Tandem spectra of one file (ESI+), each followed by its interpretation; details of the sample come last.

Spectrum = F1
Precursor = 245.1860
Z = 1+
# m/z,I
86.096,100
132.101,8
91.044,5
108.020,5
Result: Likely formula C12H24N2O3 ([M+H]+, ion C12H25N2O3+). Class: Carboxylic acids and derivatives. Estimated probability 0.91. Elutes at 423 s.
Assigned peaks: 86.096 C5H12N+ loss of C7H13NO3; 132.101 C6H14NO2+ loss of C6H11NO
Possible structures for C12H24N2O3 [M+H]+ (probability): Leucylleucine, CC(C)CC(N)C(=O)NC(CC(C)C)C(=O)O (30%); H-Leu-Ile-OH, CCC(C)C(NC(=O)C(N)CC(C)C)C(=O)O (5%); not listed (65%)

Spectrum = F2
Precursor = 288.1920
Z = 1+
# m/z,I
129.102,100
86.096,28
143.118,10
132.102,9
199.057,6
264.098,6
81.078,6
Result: Likely formula C13H25N3O4 ([M+H]+, ion C13H26N3O4+). Estimated probability 0.94. Elutes at 442 s.
Assigned peaks: 86.096 C5H12N+; 129.102 C6H13N2O+ loss of C7H13NO3; 132.102 C6H14NO2+ loss of C7H12N2O2; 143.118 C7H15N2O+ loss of C6H11NO3
Possible structures for C13H25N3O4 [M+H]+ (probability): Gly-Val-Leu, CC(C)CC(NC(=O)C(NC(=O)CN)C(C)C)C(=O)O (32%); Gly-Val-Ile, CCC(C)C(NC(=O)C(NC(=O)CN)C(C)C)C(=O)O (7%); not listed (61%)

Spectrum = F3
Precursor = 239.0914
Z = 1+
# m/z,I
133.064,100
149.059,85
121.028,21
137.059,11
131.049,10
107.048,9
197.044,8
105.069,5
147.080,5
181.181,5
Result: Likely formula C12H14O5 ([M+H]+, ion C12H15O5+). Estimated probability 0.91. Elutes at 448 s.
Assigned peaks: 105.069 C8H9+ loss of C4H6O5; 107.048 C7H7O+ loss of C5H8O4; 121.028 C7H5O2+ loss of C5H10O3; 131.049 C9H7O+ loss of C3H8O4; 133.064 C9H9O+ loss of C3H6O4; 137.059 C8H9O2+ loss of C4H6O3; 147.080 C10H11O+ loss of C2H4O4; 149.059 C9H9O2+ loss of C3H6O3; 197.044 C9H9O5+ loss of C3H6

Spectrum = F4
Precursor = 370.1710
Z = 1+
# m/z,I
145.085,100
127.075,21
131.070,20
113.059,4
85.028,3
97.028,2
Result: Ion formula probably C14H28NO10+. Estimated probability 0.64. Elutes at 459 s.
Assigned peaks: 113.059 C6H9O2+; 127.075 C7H11O2+; 131.070 C6H11O3+; 145.085 C7H13O3+

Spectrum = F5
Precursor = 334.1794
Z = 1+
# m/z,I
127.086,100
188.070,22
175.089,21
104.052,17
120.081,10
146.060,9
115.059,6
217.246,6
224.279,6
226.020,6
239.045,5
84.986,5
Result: Likely formula C14H27N3O4S ([M+H]+, ion C14H28N3O4S+). Estimated probability 0.93. Elutes at 485 s.
Assigned peaks: 84.986 C2HN2S+; 104.052 C4H10NS+; 120.081 C8H10N+; 127.086 C6H11N2O+; 146.060 C9H8NO+ loss of C5H20N2O3S; 175.089 C7H15N2OS+ loss of C7H13NO3

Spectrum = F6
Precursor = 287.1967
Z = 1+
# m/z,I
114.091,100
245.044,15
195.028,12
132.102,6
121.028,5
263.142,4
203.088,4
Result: Likely formula C14H26N2O4 ([M+H]+, ion C14H27N2O4+). Estimated probability 0.94. Elutes at 489 s.
Assigned peaks: 114.091 C6H12NO+ loss of C8H15NO3; 121.028 C7H5O2+ loss of C7H22N2O2; 132.102 C6H14NO2+ loss of C8H13NO2
Possible structures for C14H26N2O4 [M+H]+ (probability): 6-(6-acetamidohexanoylamino)hexanoic acid, CC(=O)NCCCCCC(=O)NCCCCCC(=O)O (41%); 2-(6-acetamidohexanoylamino)-4-methylpentanoic acid, CC(=O)NCCCCCC(=O)NC(CC(C)C)C(=O)O (8%); CC(=O)NCCCCNC(=O)CCCCCCC(=O)O (in silico) (4%); not listed (47%)

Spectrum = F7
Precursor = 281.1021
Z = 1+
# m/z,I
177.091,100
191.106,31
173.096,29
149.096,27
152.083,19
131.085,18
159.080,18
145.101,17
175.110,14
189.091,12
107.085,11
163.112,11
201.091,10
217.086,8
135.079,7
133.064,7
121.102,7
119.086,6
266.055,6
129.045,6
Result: Likely formula C14H16O6 ([M+H]+, ion C14H17O6+). Estimated probability 0.85. Elutes at 491 s.
Assigned peaks: 107.085 C8H11+ loss of C6H6O6; 119.086 C9H11+ loss of C5H6O6; 121.102 C9H13+ loss of C5H4O6; 131.085 C10H11+ loss of C4H6O6; 133.064 C9H9O+ loss of C5H8O5; 135.079 C9H11O+ loss of C5H6O5; 145.101 C11H13+ loss of C3H4O6; 149.096 C10H13O+ loss of C4H4O5; 152.083 C9H12O2+•; 159.080 C11H11O+ loss of C3H6O5; 163.112 C11H15O+ loss of C3H2O5; 173.096 C12H13O+ loss of C2H4O5; 175.110 C12H15O+ loss of C2H2O5; 177.091 C11H13O2+ loss of C3H4O4; 189.091 C12H13O2+ loss of C2H4O4; 191.106 C12H15O2+ loss of C2H2O4; 201.091 C13H13O2+ loss of CH4O4; 217.086 C13H13O3+ loss of CH2O2 + H2O

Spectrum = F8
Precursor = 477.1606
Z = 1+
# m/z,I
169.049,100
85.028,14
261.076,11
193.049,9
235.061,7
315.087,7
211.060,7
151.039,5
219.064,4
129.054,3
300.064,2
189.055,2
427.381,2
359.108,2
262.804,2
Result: Likely formula C20H28O13 ([M+H]+, ion C20H29O13+). Class: Organooxygen compounds. Estimated probability 0.93. Elutes at 495 s.
Assigned peaks: 85.028 C4H5O2+; 151.039 C8H7O3+; 169.049 C8H9O4+; 193.049 C10H9O4+; 211.060 C10H11O5+; 219.064 C12H11O4+; 261.076 C14H13O5+
Possible structures for C20H28O13 [M+H]+ (probability): CC(=O)c1c(O)cc(OC2OC(CO)C(O)C(O)C2OC2OC(C)C(O)C(O)C2O)cc1O (11%); CC(=O)c1c(O)cc(OC2OC(COC3OC(C)C(O)C(O)C3O)C(O)C(O)C2O)cc1O (in silico) (9%); not listed (80%)

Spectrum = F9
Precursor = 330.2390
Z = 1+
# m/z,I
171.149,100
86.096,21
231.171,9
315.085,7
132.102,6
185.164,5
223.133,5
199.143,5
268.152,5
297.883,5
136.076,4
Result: Likely formula C16H31N3O4 ([M+H]+, ion C16H32N3O4+). Estimated probability 0.97. Elutes at 497 s.
Assigned peaks: 86.096 C5H12N+; 132.102 C6H14NO2+ loss of C10H18N2O2; 136.076 C8H10NO+ loss of C8H22N2O3; 171.149 C9H19N2O+ loss of C7H13NO3; 185.164 C10H21N2O+ loss of C6H11NO3; 199.143 C10H19N2O2+ loss of C6H13NO2; 223.133 C13H19O3+ loss of C3H13N3O; 231.171 C11H23N2O3+ loss of C5H9NO
Possible structures for C16H31N3O4 [M+H]+ (probability): Val-Val-Ile, CCC(C)C(NC(=O)C(NC(=O)C(N)C(C)C)C(C)C)C(=O)O (25%); Val-Val-Leu, CC(C)CC(NC(=O)C(NC(=O)C(N)C(C)C)C(C)C)C(=O)O (16%); not listed (59%)

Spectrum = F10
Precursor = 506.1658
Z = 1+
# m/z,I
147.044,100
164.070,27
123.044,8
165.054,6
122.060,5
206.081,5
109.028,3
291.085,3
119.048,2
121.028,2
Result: Composition C24H28NO11+; not identified further. Estimated probability 0.99. Elutes at 498 s.
Assigned peaks: 122.060 C7H8NO+; 123.044 C7H7O2+; 147.044 C9H7O2+; 164.070 C9H10NO2+; 165.054 C9H9O3+; 206.081 C11H12NO3+

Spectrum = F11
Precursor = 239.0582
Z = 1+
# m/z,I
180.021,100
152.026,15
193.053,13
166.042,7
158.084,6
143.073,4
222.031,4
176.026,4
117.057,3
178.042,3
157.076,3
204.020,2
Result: Likely formula C11H11ClN2O2 ([M+H]+, ion C11H12ClN2O2+). Estimated probability 0.97. Elutes at 510 s.
Assigned peaks: 152.026 C8H7ClN+ loss of C3H5NO2; 166.042 C9H9ClN+ loss of C2H3NO2; 180.021 C9H7ClNO+ loss of C2H5NO; 193.053 C10H10ClN2+ loss of CH2O2
Possible structures for C11H11ClN2O2 [M+H]+ (probability): NC(Cc1c[nH]c2cc(Cl)ccc12)C(=O)O (21%); NC(Cc1c[nH]c2c(Cl)cccc12)C(=O)O (17%); 2-amino-3-(4-chloro-1H-indol-3-yl)propanoic acid, NC(Cc1c[nH]c2cccc(Cl)c12)C(=O)O (10%); 5-chloro-dl-tryptophan, NC(Cc1c[nH]c2ccc(Cl)cc12)C(=O)O (5%); not listed (47%)

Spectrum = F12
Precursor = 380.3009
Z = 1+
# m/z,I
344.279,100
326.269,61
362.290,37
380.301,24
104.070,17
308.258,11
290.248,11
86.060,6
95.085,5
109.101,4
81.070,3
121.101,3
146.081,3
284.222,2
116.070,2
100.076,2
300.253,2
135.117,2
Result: Likely formula C19H41NO6 ([M+H]+, ion C19H42NO6+). Estimated probability 0.86. Elutes at 524 s.
Assigned peaks: 86.060 C4H8NO+; 95.085 C7H11+; 104.070 C4H10NO2+; 290.248 C19H32NO+ loss of H10O5; 308.258 C19H34NO2+ loss of H8O4; 326.269 C19H36NO3+ loss of 3 H2O; 344.279 C19H38NO4+ loss of 2 H2O; 362.290 C19H40NO5+ loss of H2O; 380.301 precursor

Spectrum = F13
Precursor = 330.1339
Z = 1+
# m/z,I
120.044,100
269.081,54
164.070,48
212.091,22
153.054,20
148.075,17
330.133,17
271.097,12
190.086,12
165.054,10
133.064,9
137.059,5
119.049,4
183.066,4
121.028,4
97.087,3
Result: Likely formula C18H19NO5 ([M+H]+, ion C18H20NO5+). Estimated probability 0.95. Elutes at 532 s.
Assigned peaks: 119.049 C8H7O+; 120.044 C7H6NO+; 133.064 C9H9O+ loss of C9H11NO4; 137.059 C8H9O2+ loss of C10H11NO3; 148.075 C9H10NO+ loss of C9H10O4; 153.054 C8H9O3+ loss of C10H11NO2; 164.070 C9H10NO2+ loss of C9H10O3; 165.054 C9H9O3+ loss of C9H11NO2; 190.086 C11H12NO2+ loss of C7H8O3; 212.091 C10H14NO4+ loss of C8H6O; 269.081 C16H13O4+ loss of C2H7NO; 330.133 precursor

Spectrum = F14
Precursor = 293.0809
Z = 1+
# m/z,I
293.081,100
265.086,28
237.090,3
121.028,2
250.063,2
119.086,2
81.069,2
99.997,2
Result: Composition C18H13O4+; not identified further. Estimated probability 0.98. Elutes at 536 s.
Assigned peaks: 121.028 C7H5O2+ loss of C11H8O2; 237.090 C16H13O2+ loss of C2O2; 265.086 C17H13O3+ loss of CO; 293.081 precursor

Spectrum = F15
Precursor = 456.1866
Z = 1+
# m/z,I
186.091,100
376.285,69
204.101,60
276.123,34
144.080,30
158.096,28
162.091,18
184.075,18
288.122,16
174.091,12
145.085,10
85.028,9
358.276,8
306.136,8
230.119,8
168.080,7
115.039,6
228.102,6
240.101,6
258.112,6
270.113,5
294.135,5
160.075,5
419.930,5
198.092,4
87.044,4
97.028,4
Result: Likely formula C21H29NO10 ([M+H]+, ion C21H30NO10+). Estimated probability 0.95. Elutes at 542 s.
Assigned peaks: 85.028 C4H5O2+; 87.044 C4H7O2+; 97.028 C5H5O2+; 115.039 C5H7O3+; 144.080 C10H10N+; 158.096 C11H12N+; 160.075 C10H10NO+; 162.091 C10H12NO+; 168.080 C12H10N+; 174.091 C11H12NO+; 184.075 C12H10NO+; 186.091 C12H12NO+; 204.101 C12H14NO2+; 228.102 C14H14NO2+; 240.101 C15H14NO2+; 258.112 C15H16NO3+ loss of C6H14O7; 276.123 C15H18NO4+ loss of C6H12O6; 288.122 C16H18NO4+ loss of C5H12O6

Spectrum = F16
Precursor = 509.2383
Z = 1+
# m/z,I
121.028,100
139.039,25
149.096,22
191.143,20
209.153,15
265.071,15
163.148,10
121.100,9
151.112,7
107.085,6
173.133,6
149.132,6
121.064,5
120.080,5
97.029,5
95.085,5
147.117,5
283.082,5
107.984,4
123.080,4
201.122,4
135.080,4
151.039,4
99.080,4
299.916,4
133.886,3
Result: Composition C26H37O10+; not identified further. Estimated probability 0.94. Elutes at 545 s.
Assigned peaks: 95.085 C7H11+; 97.029 C5H5O2+; 107.085 C8H11+; 121.028 C7H5O2+; 121.064 C8H9O+; 121.100 C9H13+; 123.080 C8H11O+; 139.039 C7H7O3+; 147.117 C11H15+; 149.096 C10H13O+; 149.132 C11H17+; 151.112 C10H15O+; 163.148 C12H19+; 173.133 C13H17+; 191.143 C13H19O+; 209.153 C13H21O2+; 265.071 C13H13O6+

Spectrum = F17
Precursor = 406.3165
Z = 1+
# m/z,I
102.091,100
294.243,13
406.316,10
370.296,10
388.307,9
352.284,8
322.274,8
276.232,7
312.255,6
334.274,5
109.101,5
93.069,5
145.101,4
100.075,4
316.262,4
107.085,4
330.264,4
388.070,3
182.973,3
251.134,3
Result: Composition C21H44NO6+; not identified further. Class: Fatty Acyls. Estimated probability 0.95. Elutes at 549 s.
Assigned peaks: 93.069 C7H9+; 100.075 C5H10NO+; 102.091 C5H12NO+; 109.101 C8H13+; 145.101 C11H13+; 276.232 C18H30NO+ loss of C3H14O5; 294.243 C18H32NO2+ loss of C3H12O4; 316.262 C21H34NO+ loss of H10O5; 322.274 C20H36NO2+ loss of CH8O4; 352.284 C21H38NO3+ loss of 3 H2O; 406.316 precursor

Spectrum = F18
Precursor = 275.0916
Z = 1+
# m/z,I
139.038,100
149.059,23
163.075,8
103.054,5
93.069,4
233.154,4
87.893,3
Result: Likely formula C15H14O5 ([M+H]+, ion C15H15O5+). Class: Flavonoids. Estimated probability 0.99. Elutes at 549 s.
Assigned peaks: 93.069 C7H9+ loss of C8H6O5; 103.054 C8H7+ loss of C7H8O5; 139.038 C7H7O3+ loss of C8H8O2; 149.059 C9H9O2+ loss of C6H6O3; 163.075 C10H11O2+ loss of C5H4O3
Possible structures for C15H14O5 [M+H]+ (probability): Luteoliflavan, Oc1cc(O)c2c(c1)OC(c1ccc(O)c(O)c1)CC2 (12%); Afzelechin, Oc1ccc(C2Oc3cc(O)cc(O)c3CC2O)cc1 (12%); not listed (76%)

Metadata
Organism: Sorghum bicolor
Instrument: Orbitrap Fusion
Preparation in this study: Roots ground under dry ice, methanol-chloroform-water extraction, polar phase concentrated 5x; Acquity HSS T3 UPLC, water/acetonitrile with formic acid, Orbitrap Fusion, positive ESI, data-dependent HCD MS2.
Strain: accession PI56
Method: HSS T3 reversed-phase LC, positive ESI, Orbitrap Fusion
Material: root
Title: Sorghum Root Metabolomics
Keywords: Sorghum, root, plant
